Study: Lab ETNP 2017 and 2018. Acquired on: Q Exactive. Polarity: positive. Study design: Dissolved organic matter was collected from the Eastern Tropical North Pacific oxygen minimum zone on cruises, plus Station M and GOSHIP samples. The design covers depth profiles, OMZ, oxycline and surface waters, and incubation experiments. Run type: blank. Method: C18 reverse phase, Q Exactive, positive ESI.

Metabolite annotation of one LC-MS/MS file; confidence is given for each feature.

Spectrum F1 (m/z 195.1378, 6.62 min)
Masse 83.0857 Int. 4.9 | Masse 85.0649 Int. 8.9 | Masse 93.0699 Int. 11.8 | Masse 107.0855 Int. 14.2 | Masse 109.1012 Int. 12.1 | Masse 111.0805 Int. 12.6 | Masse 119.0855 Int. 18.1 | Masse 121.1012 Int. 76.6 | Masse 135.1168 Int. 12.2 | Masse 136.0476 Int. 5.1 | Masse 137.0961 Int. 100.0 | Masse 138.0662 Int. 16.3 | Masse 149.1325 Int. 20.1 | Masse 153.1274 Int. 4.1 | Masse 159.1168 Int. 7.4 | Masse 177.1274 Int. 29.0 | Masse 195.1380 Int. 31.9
Ion formula C12H19O2+; adduct and structure open.

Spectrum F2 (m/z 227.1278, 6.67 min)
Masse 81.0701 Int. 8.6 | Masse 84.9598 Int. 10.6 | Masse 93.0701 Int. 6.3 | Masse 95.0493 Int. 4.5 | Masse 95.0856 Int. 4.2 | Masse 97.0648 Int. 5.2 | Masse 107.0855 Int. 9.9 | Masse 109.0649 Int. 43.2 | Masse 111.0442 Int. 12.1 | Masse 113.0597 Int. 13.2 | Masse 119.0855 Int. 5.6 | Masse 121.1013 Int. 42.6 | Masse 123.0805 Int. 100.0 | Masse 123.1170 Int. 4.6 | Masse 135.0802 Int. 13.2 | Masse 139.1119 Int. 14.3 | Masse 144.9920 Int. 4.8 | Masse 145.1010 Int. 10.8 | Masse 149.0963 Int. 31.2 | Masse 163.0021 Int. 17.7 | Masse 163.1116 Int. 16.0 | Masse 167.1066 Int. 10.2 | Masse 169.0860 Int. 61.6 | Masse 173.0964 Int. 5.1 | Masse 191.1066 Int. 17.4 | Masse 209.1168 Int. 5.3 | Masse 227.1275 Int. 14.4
Ion formula C12H19O4+; adduct and structure open.

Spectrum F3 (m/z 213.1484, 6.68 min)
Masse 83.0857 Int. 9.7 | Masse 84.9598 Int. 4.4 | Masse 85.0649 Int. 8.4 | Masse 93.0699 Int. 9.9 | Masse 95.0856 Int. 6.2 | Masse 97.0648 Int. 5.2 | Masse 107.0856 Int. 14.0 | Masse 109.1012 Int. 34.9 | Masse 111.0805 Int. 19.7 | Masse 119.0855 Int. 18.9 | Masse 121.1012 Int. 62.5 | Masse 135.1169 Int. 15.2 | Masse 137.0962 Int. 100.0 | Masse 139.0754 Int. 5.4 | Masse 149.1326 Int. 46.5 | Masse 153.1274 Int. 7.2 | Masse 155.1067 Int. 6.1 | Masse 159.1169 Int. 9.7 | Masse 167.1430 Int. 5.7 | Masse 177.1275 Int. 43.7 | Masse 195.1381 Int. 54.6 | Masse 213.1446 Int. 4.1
Level 3: related to the [M+H]+ ion of gamma-Decalactone, CCCCCCC1CCC(=O)O1, with +C2H2O (+42.0106 Da). Ion C12H21O3+, neutral C12H20O3. The link is tentative.

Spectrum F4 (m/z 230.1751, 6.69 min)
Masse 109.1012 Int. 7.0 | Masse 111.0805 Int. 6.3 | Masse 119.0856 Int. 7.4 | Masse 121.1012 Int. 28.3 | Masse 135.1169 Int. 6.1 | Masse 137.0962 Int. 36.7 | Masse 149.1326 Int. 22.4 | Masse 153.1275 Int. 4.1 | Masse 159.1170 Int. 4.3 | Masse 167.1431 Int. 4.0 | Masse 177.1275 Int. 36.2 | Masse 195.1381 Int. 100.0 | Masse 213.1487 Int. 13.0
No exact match. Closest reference: 2-((1S)-1-Hydroxypentyl)-4-methoxy-2,3-dihydropyran-6-one, CCCCC(O)C1CC(OC)=CC(=O)O1 ([M+NH4]+ 232.1543), shifted by -1.9793 (+CH2 -O). Ion C12H24NO3+, neutral C12H20O3. The scaffold is a hypothesis.

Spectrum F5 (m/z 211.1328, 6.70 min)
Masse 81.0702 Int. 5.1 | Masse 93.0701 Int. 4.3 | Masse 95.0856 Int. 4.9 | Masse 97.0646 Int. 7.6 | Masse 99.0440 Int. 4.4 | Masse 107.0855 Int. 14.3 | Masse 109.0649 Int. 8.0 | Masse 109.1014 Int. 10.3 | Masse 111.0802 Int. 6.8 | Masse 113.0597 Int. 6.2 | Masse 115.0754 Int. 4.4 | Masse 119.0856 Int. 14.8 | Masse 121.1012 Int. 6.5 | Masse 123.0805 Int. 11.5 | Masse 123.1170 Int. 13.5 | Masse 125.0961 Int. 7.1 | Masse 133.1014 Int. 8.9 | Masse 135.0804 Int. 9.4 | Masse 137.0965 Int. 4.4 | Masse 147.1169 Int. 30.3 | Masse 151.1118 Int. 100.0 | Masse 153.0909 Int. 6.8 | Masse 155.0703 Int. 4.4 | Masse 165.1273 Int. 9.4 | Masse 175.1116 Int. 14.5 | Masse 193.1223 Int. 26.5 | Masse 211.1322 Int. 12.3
C12H19O3+; most likely C12H18O3 as [M+H]+. No structure assigned.

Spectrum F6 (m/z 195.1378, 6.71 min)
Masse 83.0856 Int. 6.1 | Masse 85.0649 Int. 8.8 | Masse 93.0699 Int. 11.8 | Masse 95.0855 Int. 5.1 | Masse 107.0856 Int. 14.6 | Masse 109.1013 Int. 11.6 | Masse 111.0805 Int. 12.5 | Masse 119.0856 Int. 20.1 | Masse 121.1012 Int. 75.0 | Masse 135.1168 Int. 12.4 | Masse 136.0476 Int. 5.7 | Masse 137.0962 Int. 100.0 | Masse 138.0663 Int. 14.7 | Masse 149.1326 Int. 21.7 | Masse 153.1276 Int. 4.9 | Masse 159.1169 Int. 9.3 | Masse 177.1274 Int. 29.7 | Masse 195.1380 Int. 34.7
Ion formula C12H19O2+; adduct and structure open.

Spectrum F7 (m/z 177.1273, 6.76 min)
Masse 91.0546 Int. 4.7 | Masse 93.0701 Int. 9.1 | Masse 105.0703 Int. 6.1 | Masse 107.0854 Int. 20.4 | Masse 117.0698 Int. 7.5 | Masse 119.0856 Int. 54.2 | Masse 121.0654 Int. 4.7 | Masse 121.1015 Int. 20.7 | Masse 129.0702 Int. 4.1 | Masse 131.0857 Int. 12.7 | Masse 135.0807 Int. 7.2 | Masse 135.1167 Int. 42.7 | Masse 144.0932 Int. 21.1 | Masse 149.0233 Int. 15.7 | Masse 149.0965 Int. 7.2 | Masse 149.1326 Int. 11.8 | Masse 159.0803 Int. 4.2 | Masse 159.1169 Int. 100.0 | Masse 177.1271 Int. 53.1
Ion formula C12H17O+; adduct and structure open.

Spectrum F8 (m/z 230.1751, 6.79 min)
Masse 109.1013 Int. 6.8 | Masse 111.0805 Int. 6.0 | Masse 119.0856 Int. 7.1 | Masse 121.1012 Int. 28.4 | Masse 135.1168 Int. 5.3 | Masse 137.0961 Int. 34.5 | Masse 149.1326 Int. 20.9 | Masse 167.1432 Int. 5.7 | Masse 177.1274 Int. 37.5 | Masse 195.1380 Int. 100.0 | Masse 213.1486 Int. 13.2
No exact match. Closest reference: 2-((1S)-1-Hydroxypentyl)-4-methoxy-2,3-dihydropyran-6-one, CCCCC(O)C1CC(OC)=CC(=O)O1 ([M+NH4]+ 232.1543), shifted by -1.9793 (+CH2 -O). Ion C12H24NO3+, neutral C12H20O3. Treat the relationship as a lead only.

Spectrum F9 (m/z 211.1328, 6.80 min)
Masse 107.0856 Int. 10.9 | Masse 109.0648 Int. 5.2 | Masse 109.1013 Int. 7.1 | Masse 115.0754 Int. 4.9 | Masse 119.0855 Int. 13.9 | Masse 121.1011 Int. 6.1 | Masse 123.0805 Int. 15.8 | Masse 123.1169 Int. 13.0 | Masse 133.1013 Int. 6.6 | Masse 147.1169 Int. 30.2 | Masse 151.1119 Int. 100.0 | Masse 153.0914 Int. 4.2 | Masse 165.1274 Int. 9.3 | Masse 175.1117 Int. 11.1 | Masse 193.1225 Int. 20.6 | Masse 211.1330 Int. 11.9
C12H19O3+; most likely C12H18O3 as [M+H]+. No structure assigned.

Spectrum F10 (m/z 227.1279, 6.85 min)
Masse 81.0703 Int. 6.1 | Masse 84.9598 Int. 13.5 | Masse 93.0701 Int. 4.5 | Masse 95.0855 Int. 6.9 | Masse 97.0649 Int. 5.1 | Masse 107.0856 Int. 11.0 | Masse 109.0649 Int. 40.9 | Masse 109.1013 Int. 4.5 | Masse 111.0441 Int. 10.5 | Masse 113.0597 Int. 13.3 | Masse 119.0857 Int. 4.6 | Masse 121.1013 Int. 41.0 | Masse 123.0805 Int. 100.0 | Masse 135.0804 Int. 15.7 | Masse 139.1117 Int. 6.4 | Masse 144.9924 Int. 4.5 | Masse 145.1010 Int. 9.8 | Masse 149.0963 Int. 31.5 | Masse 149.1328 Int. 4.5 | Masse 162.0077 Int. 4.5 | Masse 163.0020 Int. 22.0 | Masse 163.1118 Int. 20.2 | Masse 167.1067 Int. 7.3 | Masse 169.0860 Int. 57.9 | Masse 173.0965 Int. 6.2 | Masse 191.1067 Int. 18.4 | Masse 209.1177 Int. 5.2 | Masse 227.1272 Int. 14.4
Ion formula C12H19O4+; adduct and structure open.

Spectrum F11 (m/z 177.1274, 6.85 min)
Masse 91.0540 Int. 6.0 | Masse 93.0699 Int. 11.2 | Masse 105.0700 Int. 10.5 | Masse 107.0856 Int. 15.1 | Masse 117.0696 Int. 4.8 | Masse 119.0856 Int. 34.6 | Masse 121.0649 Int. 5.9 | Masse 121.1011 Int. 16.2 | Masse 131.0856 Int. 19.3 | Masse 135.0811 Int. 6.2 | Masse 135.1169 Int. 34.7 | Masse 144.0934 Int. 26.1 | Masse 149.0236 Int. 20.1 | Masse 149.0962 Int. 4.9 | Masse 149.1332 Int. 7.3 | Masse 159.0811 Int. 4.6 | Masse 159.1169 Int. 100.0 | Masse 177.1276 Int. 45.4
Ion formula C12H17O+; adduct and structure open.

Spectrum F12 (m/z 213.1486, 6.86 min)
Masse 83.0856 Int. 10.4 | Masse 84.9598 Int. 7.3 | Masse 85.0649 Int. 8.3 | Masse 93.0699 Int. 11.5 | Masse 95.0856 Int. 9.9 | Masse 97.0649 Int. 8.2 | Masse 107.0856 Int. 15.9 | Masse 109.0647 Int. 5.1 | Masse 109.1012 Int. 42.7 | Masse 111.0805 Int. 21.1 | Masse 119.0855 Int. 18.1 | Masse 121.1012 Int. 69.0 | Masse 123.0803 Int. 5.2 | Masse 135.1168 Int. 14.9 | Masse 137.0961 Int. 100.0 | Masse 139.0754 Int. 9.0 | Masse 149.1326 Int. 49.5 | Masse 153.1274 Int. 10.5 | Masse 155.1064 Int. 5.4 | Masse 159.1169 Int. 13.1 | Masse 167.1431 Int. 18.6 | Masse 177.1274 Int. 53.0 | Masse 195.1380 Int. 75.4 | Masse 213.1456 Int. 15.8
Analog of gamma-Decalactone (CCCCCCC1CCC(=O)O1); mass difference +42.0106, +C2H2O. That gives C12H20O3 ([M+H]+). Treat the relationship as a lead only.

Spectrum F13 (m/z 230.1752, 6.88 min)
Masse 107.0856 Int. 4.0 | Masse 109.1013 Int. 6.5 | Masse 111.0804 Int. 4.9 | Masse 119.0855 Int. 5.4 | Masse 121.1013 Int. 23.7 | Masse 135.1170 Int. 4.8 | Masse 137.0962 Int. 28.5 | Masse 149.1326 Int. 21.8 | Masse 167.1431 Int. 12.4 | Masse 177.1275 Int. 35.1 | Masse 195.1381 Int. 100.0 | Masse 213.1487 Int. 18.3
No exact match. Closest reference: 2-((1S)-1-Hydroxypentyl)-4-methoxy-2,3-dihydropyran-6-one, CCCCC(O)C1CC(OC)=CC(=O)O1 ([M+NH4]+ 232.1543), shifted by -1.9793 (+CH2 -O). Ion C12H24NO3+, neutral C12H20O3. Treat the relationship as a lead only.

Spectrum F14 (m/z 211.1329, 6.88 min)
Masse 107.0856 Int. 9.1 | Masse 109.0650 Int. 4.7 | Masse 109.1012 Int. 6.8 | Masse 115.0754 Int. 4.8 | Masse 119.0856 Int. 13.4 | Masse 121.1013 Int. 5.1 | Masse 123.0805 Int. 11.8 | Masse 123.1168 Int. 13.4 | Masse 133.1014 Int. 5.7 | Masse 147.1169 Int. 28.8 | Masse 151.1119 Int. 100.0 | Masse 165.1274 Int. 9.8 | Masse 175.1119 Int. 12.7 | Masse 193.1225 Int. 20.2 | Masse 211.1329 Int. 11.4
C12H19O3+; most likely C12H18O3 as [M+H]+. No structure assigned.

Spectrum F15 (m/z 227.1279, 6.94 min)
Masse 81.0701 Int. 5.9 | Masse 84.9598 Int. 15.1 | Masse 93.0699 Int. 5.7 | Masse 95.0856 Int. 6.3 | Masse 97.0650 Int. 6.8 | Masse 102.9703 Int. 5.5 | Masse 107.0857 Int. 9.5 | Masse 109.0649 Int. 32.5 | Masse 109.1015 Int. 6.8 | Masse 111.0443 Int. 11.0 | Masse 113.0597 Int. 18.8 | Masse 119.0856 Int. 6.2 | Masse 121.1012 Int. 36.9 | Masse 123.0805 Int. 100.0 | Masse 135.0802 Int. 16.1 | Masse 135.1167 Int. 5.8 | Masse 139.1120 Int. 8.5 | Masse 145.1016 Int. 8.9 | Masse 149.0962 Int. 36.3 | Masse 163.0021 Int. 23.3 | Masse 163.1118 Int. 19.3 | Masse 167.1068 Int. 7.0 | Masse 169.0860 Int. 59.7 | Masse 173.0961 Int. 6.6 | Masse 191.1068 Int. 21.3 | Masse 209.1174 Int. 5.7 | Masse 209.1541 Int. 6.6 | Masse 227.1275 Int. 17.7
Ion formula C12H19O4+; adduct and structure open.

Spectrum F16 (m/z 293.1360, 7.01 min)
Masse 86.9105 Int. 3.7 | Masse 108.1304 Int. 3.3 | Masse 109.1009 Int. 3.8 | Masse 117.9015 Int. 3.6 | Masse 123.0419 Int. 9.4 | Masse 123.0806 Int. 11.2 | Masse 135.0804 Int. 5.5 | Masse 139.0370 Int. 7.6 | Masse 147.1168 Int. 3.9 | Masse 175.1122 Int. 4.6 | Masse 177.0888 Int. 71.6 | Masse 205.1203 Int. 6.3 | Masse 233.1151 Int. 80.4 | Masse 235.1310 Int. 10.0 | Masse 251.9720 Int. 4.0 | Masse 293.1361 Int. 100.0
C14H22NaO5+; most likely C14H22O5 as [M+Na]+. No structure assigned.

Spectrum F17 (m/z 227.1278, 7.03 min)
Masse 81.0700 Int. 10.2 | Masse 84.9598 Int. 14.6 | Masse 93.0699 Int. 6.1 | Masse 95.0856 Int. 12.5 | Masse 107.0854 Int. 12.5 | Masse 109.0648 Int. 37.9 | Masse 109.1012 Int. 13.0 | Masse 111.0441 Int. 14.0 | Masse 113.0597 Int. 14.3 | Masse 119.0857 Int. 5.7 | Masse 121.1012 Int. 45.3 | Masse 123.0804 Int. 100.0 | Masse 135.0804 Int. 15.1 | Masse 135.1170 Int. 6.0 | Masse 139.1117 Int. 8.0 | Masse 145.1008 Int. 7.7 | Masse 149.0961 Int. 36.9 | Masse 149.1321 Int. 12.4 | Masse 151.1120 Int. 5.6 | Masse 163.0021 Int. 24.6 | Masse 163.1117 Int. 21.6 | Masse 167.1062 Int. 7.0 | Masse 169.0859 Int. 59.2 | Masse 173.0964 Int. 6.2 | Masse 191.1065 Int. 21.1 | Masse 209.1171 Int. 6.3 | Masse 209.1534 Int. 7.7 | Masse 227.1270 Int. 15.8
Ion formula C12H19O4+; adduct and structure open.

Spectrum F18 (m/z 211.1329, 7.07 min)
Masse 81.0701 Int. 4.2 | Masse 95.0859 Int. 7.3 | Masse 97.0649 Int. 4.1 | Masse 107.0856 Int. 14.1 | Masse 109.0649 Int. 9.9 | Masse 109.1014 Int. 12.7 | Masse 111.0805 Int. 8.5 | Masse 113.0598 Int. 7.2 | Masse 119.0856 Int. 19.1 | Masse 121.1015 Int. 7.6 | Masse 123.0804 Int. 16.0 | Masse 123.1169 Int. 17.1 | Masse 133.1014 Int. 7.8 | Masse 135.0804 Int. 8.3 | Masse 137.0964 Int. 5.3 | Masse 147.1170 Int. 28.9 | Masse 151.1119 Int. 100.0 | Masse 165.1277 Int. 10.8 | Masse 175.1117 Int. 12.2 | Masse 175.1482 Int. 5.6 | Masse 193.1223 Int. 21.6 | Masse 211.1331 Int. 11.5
C12H19O3+; most likely C12H18O3 as [M+H]+. No structure assigned.

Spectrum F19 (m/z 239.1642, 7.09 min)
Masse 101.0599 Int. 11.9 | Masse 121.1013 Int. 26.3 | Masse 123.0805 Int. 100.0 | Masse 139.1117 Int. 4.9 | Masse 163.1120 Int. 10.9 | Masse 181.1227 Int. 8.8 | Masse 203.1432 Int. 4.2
Ion formula C14H23O3+; adduct and structure open.

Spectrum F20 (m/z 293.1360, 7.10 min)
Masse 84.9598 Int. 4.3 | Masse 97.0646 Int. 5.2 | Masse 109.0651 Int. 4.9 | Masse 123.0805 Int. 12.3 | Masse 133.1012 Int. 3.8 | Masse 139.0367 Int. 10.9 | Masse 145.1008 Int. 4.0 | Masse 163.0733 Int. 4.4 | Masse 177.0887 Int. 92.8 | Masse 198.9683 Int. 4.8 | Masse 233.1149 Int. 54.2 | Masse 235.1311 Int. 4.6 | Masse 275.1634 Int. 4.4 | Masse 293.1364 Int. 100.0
C14H22NaO5+; most likely C14H22O5 as [M+Na]+. No structure assigned.
